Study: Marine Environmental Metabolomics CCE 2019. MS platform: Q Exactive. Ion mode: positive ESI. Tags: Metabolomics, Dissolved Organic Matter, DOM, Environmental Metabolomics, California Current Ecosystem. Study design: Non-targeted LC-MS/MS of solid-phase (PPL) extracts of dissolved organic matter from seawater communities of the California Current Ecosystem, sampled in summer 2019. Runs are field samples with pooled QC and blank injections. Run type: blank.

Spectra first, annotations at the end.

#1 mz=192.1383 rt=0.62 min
105.0702:27 C8H9+ (C4H9NO lost),133.0648:77 C9H9O+ (C3H9N lost),192.1382:100 C12H18NO+ precursor
#2 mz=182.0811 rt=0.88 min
91.0547:13 C7H7+ (C2H5NO3 lost),95.0496:6 C6H7O+ (C3H5NO2 lost),119.0494:26 C8H7O+ (CH5NO2 lost),123.0442:39 C7H7O2+ (C2H5NO lost),136.0757:100 C8H10NO+ (CH2O2 lost),140.0706:3,147.0440:21 C9H7O2+ (H2O + NH3 lost),159.0136:5,165.0546:38 C9H9O3+ (NH3 lost),182.0810:6 C9H12NO3+ precursor
#3 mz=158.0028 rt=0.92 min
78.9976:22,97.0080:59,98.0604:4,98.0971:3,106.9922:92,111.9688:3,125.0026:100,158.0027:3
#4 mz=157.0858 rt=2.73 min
79.0548:40 C6H7+ (C2H6O3 lost),91.0548:6 C7H7+ (CH6O3 lost),93.0704:93 C7H9+ (CH2O2 + H2O lost),95.0496:8 C6H7O+ (C2H6O2 lost),97.0290:5,97.0653:100 C6H9O+ (C2H4O2 lost),111.0808:50 C7H11O+ (CH2O2 lost),121.0651:30 C8H9O+ (2 H2O lost),139.0754:92 C8H11O2+ (H2O lost),157.0862:11 C8H13O3+ precursor
#5 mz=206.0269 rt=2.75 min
99.0445:6,109.0112:4,111.0444:2,117.0700:2,119.0858:3,147.0805:18,151.9927:100 C7H4O2S+•,153.0005:65 C7H5O2S+ (C3H3N lost),178.1230:2,206.0271:49 C10H8NO2S+ precursor
#6 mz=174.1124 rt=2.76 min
79.0549:14 C6H7+ (C2H9NO3 lost),93.0704:45 C7H9+ (CH7NO3 lost),95.0495:2,97.0653:42 C6H9O+ (C2H7NO2 lost),111.0808:36 C7H11O+ (CH5NO2 lost),121.0649:12 C8H9O+ (2 H2O + NH3 lost),139.0754:100 C8H11O2+ (H2O + NH3 lost),157.0860:63 C8H13O3+ (NH3 lost)
#7 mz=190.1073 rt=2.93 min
81.0705:14 C6H9+,83.0499:2,93.0703:3,109.0652:23 C7H9O+ (CH7NO3 lost),111.0444:10 C6H7O2+ (C2H9NO2 lost),127.0756:16 C7H11O2+ (CH5NO2 lost),137.0597:100 C8H9O2+ (2 H2O + NH3 lost),144.1020:4,155.0702:39 C8H11O3+ (H2O + NH3 lost),173.0809:76 C8H13O4+ (NH3 lost)
#8 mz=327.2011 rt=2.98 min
80.9484:9,82.0844:4,89.0602:100 C4H9O2+ (piece *CCOCCO),95.0495:4,133.0861:58 C6H13O3+ (piece *CCOCCOCCO),143.1103:4,173.0958:4 C12H13O+,177.1120:13 C8H17O4+ (piece *CCOCCOCCOCCO),249.1125:4,327.1999:8 C14H31O8+ precursor

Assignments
1 (192.1383): Composition C12H18NO+; not identified further.
Candidates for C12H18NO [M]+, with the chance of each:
- trimethyl-[2-(4-methylphenyl)-2-oxoethyl]azanium, Cc1ccc(C(=O)C[N+](C)(C)C)cc1, p=39%
- none of these, p=61%
2 (182.0811): [M+H]+ of Tyrosine (C9H11NO3); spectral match. NC(Cc1ccc(O)cc1)C(=O)O
3 (158.0028): No annotation.
4 (157.0858): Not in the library, but it fragments like Terrein (CC=CC1=CC(=O)C(O)C1O) offset by +2.0157 = +H2. Formula C8H12O3, [M+H]+. The link is tentative. May be an in-source fragment of 6.
5 (206.0269): Best ion formula, uncertain: C10H8NO2S+. Another ion of the same compound would help confirm this.
6 (174.1124): C8H16NO3+; most likely C8H12O3 as [M+NH4]+. No structure assigned.
7 (190.1073): Composition C8H16NO4+; not identified further.
8 (327.2011): Best structure, with high confidence: heptaethylene glycol, OCCOCCOCCOCCOCCOCCOCCO (C14H30O8, [M+H]+).
Candidates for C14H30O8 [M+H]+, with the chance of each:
- heptaethylene glycol, OCCOCCOCCOCCOCCOCCOCCO, p=95%
- none of these, p=5%
